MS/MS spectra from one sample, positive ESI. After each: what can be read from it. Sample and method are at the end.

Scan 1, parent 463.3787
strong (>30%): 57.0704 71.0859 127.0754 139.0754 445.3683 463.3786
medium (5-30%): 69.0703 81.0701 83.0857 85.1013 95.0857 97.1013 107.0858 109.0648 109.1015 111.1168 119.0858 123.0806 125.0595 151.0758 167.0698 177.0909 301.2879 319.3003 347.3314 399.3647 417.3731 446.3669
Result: Composition C29H51O4+; not identified further. (p = 0.98). Elutes at 6.1 min.
Peaks: 463.3786 = C29H51O4+ precursor; 445.3683 = C29H49O3+; 417.3731 = C28H49O2+; 399.3647 = C28H47O+; 347.3314 = C24H43O+; 319.3003 = C22H39O+; 301.2879 = C22H37+; 177.0909 = C11H13O2+; 167.0698 = C9H11O3+; 151.0758 = C9H11O2+; 139.0754 = C8H11O2+; 127.0754 = C7H11O2+; 125.0595 = C7H9O2+; 123.0806 = C8H11O+; 119.0858 = C9H11+; 111.1168 = C8H15+; 109.1015 = C8H13+; 109.0648 = C7H9O+; 107.0858 = C8H11+; 97.1013 = C7H13+; 95.0857 = C7H11+; 85.1013 = C6H13+; 83.0857 = C6H11+; 81.0701 = C6H9+; 71.0859 = C5H11+; 69.0703 = C5H9+; 57.0704 = C4H9+

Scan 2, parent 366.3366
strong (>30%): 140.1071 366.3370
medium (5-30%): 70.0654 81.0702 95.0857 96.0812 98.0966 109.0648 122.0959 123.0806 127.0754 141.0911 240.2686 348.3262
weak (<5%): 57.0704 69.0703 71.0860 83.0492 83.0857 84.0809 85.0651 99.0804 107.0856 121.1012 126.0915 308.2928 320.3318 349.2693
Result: C23H44NO2+; most likely C23H43NO2 as [M+H]+. No structure assigned. (p = 0.78). Elutes at 6.1 min.
Peaks: 366.3370 = C23H44NO2+ precursor; 348.3262 = C23H42NO+; 320.3318 = C22H42N+; 240.2686 = C16H34N+; 141.0911 = C8H13O2+; 140.1071 = C8H14NO+; 127.0754 = C7H11O2+; 126.0915 = C7H12NO+; 123.0806 = C8H11O+; 122.0959 = C8H12N+; 109.0648 = C7H9O+; 107.0856 = C8H11+; 99.0804 = C6H11O+; 98.0966 = C6H12N+; 96.0812 = C6H10N+; 95.0857 = C7H11+; 85.0651 = C5H9O+; 84.0809 = C5H10N+; 83.0857 = C6H11+; 83.0492 = C5H7O+; 81.0702 = C6H9+; 71.0860 = C5H11+; 70.0654 = C4H8N+; 69.0703 = C5H9+; 57.0704 = C4H9+

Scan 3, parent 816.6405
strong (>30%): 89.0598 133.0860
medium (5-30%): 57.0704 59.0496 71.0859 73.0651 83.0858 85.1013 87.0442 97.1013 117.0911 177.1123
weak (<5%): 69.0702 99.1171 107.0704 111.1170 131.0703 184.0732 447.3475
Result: C42H90NO13+; most likely C42H86O13 as [M+NH4]+. No structure assigned. Likely class: Organooxygen compounds. (p = 0.97). Elutes at 6.2 min.
Peaks: 447.3475 = C28H47O4+; 177.1123 = C8H17O4+; 117.0911 = C6H13O2+; 111.1170 = C8H15+; 97.1013 = C7H13+; 89.0598 = C4H9O2+; 87.0442 = C4H7O2+; 85.1013 = C6H13+; 83.0858 = C6H11+; 73.0651 = C4H9O+; 71.0859 = C5H11+; 59.0496 = C3H7O+; 57.0704 = C4H9+
Ranked candidates for C42H86O13 [M+NH4]+: CCCCCCCCCCCCCCCCCCOCCOCCOCCOCCOCCOCCOCCOCCOCCOCCOCCOCCO 49%; not listed 51%

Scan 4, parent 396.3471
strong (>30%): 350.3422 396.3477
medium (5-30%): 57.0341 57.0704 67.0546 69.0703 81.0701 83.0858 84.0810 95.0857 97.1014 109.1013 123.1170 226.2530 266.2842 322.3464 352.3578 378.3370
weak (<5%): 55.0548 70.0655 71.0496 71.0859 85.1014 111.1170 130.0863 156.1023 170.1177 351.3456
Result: C24H46NO3+; most likely C24H45NO3 as [M+H]+. No structure assigned. (p = 0.70). Elutes at 6.0 min.
Peaks: 396.3477 = C24H46NO3+ precursor; 378.3370 = C24H44NO2+; 352.3578 = C23H46NO+; 350.3422 = C23H44NO+; 322.3464 = C22H44N+; 266.2842 = C18H36N+; 226.2530 = C15H32N+; 170.1177 = C9H16NO2+; 156.1023 = C8H14NO2+; 130.0863 = C6H12NO2+; 123.1170 = C9H15+; 111.1170 = C8H15+; 109.1013 = C8H13+; 97.1014 = C7H13+; 95.0857 = C7H11+; 85.1014 = C6H13+; 84.0810 = C5H10N+; 83.0858 = C6H11+; 81.0701 = C6H9+; 71.0859 = C5H11+; 71.0496 = C4H7O+; 70.0655 = C4H8N+; 69.0703 = C5H9+; 67.0546 = C5H7+; 57.0704 = C4H9+; 57.0341 = C3H5O+; 55.0548 = C4H7+

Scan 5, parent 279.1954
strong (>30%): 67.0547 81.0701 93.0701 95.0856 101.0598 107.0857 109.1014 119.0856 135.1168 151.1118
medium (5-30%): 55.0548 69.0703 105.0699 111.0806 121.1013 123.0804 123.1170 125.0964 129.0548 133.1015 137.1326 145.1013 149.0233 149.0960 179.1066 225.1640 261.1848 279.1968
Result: Level 3: related to the [M+H]+ ion of b-Caryophyllene oxide, C=C1CCC2OC2(C)CCC2C1CC2(C)C, with +C2H2O2 (+58.0055 Da). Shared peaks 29, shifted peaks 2. So [M+H]+ of C17H26O3. The scaffold is a hypothesis. Elutes at 6.3 min.
Peaks: 279.1968 = C17H27O3+ precursor; 261.1848 = C17H25O2+; 179.1066 = C11H15O2+; 151.1118 = C10H15O+; 145.1013 = C11H13+; 137.1326 = C10H17+; 135.1168 = C10H15+; 129.0548 = C6H9O3+; 125.0964 = C8H13O+; 123.1170 = C9H15+; 123.0804 = C8H11O+; 119.0856 = C9H11+; 111.0806 = C7H11O+; 109.1014 = C8H13+; 107.0857 = C8H11+; 105.0699 = C8H9+; 95.0856 = C7H11+; 93.0701 = C7H9+; 81.0701 = C6H9+; 69.0703 = C5H9+; 67.0547 = C5H7+; 55.0548 = C4H7+

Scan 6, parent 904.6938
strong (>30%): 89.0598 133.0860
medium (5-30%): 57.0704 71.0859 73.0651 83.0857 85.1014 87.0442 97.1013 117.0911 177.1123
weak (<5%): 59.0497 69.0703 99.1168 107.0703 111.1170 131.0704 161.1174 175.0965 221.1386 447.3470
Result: C46H98NO15+; most likely C46H94O15 as [M+NH4]+. No structure assigned. Likely class: Organooxygen compounds. (p = 0.93). Elutes at 6.2 min.
Peaks: 447.3470 = C28H47O4+; 177.1123 = C8H17O4+; 131.0704 = C6H11O3+; 117.0911 = C6H13O2+; 111.1170 = C8H15+; 97.1013 = C7H13+; 89.0598 = C4H9O2+; 87.0442 = C4H7O2+; 85.1014 = C6H13+; 83.0857 = C6H11+; 73.0651 = C4H9O+; 71.0859 = C5H11+; 57.0704 = C4H9+
Ranked candidates for C46H94O15 [M+NH4]+: CCCCCCCCCCCCCCCCCCOCCOCCOCCOCCOCCOCCOCCOCCOCCOCCOCCOCCOCCOCCO 49%; not listed 51%

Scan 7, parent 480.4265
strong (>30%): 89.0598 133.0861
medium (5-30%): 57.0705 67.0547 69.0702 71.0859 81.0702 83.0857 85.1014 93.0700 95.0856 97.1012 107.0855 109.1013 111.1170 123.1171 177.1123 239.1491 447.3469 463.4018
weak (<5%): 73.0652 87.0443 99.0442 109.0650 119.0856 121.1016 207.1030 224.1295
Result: C26H58NO6+; most likely C26H54O6 as [M+NH4]+. No structure assigned. Likely class: Organooxygen compounds. (p = 0.96). Elutes at 6.0 min.
Peaks: 463.4018 = C26H55O6+; 239.1491 = C10H23O6+; 123.1171 = C9H15+; 119.0856 = C9H11+; 111.1170 = C8H15+; 109.1013 = C8H13+; 109.0650 = C7H9O+; 107.0855 = C8H11+; 99.0442 = C5H7O2+; 97.1012 = C7H13+; 95.0856 = C7H11+; 93.0700 = C7H9+; 87.0443 = C4H7O2+; 85.1014 = C6H13+; 83.0857 = C6H11+; 81.0702 = C6H9+; 73.0652 = C4H9O+; 71.0859 = C5H11+; 69.0702 = C5H9+; 67.0547 = C5H7+; 57.0705 = C4H9+
Ranked candidates for C26H54O6 [M+NH4]+: 2-[2-[2-[2-(2-hexadecoxyethoxy)ethoxy]ethoxy]ethoxy]ethanol, CCCCCCCCCCCCCCCCOCCOCCOCCOCCOCCO 48%; not listed 52%

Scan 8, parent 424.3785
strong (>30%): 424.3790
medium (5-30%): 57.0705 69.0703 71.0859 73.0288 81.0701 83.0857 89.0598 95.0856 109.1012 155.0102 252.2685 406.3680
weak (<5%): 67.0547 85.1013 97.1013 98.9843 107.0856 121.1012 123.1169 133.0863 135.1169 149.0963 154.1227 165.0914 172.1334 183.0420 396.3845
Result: Composition C26H50NO3+; not identified further. (p = 0.98). Elutes at 6.1 min.
Peaks: 424.3790 = C26H50NO3+ precursor; 406.3680 = C26H48NO2+; 396.3845 = C25H50NO2+; 252.2685 = C17H34N+; 172.1334 = C9H18NO2+; 165.0914 = C10H13O2+; 154.1227 = C9H16NO+; 149.0963 = C10H13O+; 135.1169 = C10H15+; 123.1169 = C9H15+; 109.1012 = C8H13+; 107.0856 = C8H11+; 97.1013 = C7H13+; 95.0856 = C7H11+; 85.1013 = C6H13+; 83.0857 = C6H11+; 81.0701 = C6H9+; 73.0288 = C3H5O2+; 71.0859 = C5H11+; 69.0703 = C5H9+; 67.0547 = C5H7+; 57.0705 = C4H9+

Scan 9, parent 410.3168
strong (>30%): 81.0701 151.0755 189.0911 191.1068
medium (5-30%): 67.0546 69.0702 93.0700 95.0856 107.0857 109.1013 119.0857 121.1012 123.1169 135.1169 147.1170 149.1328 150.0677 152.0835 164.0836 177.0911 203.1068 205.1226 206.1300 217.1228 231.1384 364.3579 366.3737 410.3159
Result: Formula only (level 4): ion C28H42O2+; adduct uncertain. Elutes at 6.1 min.
Peaks: 410.3159 = C28H42O2+ precursor; 231.1384 = C15H19O2+; 217.1228 = C14H17O2+; 205.1226 = C13H17O2+; 203.1068 = C13H15O2+; 191.1068 = C12H15O2+; 189.0911 = C12H13O2+; 177.0911 = C11H13O2+; 151.0755 = C9H11O2+; 150.0677 = C9H10O2+•; 149.1328 = C11H17+; 147.1170 = C11H15+; 135.1169 = C10H15+; 123.1169 = C9H15+; 119.0857 = C9H11+; 109.1013 = C8H13+; 107.0857 = C8H11+; 95.0856 = C7H11+; 93.0700 = C7H9+; 81.0701 = C6H9+; 69.0702 = C5H9+; 67.0546 = C5H7+

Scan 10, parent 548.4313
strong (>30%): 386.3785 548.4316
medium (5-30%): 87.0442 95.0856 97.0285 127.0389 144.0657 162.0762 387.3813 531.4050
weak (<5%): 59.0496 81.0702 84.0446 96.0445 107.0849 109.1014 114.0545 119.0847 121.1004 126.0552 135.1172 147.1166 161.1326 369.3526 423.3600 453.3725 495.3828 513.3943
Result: Ion formula probably C33H58NO5+. (p = 0.78). Elutes at 6.3 min.
Peaks: 548.4316 = C33H58NO5+ precursor; 531.4050 = C33H55O5+; 513.3943 = C33H53O4+; 386.3785 = C27H48N+; 162.0762 = C6H12NO4+; 144.0657 = C6H10NO3+; 127.0389 = C6H7O3+; 97.0285 = C5H5O2+; 95.0856 = C7H11+; 87.0442 = C4H7O2+; 84.0446 = C4H6NO+; 81.0702 = C6H9+; 59.0496 = C3H7O+

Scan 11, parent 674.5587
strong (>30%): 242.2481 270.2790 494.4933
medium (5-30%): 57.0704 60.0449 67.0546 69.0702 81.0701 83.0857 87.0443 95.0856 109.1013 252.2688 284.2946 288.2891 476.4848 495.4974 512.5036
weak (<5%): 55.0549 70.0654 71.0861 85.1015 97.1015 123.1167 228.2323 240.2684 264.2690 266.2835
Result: C38H76NO8+; most likely C38H75NO8 as [M+H]+. No structure assigned. (p = 0.98). Elutes at 6.3 min.
Peaks: 512.5036 = C32H66NO3+; 494.4933 = C32H64NO2+; 476.4848 = C32H62NO+; 288.2891 = C17H38NO2+; 284.2946 = C18H38NO+; 270.2790 = C17H36NO+; 252.2688 = C17H34N+; 242.2481 = C15H32NO+; 240.2684 = C16H34N+; 228.2323 = C14H30NO+; 109.1013 = C8H13+; 97.1015 = C7H13+; 95.0856 = C7H11+; 87.0443 = C4H7O2+; 83.0857 = C6H11+; 81.0701 = C6H9+; 71.0861 = C5H11+; 70.0654 = C4H8N+; 69.0702 = C5H9+; 67.0546 = C5H7+; 60.0449 = C2H6NO+; 57.0704 = C4H9+

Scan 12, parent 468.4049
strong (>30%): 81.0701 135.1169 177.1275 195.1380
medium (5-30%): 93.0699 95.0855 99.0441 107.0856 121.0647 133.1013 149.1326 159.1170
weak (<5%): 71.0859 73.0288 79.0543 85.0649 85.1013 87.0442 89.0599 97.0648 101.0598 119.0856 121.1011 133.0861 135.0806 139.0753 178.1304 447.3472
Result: C28H54NO4+; most likely C28H50O4 as [M+NH4]+. No structure assigned. (p = 0.93). Elutes at 6.3 min.
Peaks: 195.1380 = C12H19O2+; 177.1275 = C12H17O+; 159.1170 = C12H15+; 149.1326 = C11H17+; 139.0753 = C8H11O2+; 135.1169 = C10H15+; 121.0647 = C8H9O+; 107.0856 = C8H11+; 101.0598 = C5H9O2+; 99.0441 = C5H7O2+; 97.0648 = C6H9O+; 95.0855 = C7H11+; 93.0699 = C7H9+; 81.0701 = C6H9+

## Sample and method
Sample origin: Homo sapiens
MS platform: Q Exactive
Preparation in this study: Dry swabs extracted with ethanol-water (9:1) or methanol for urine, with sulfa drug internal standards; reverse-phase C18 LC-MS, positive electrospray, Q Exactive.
Method: C18 positive ESI, Q Exactive
Clinical group: healthy
Material: feces
Extract: ethanol-water (9:1)
Project: Amerindians UrbanizationGradient
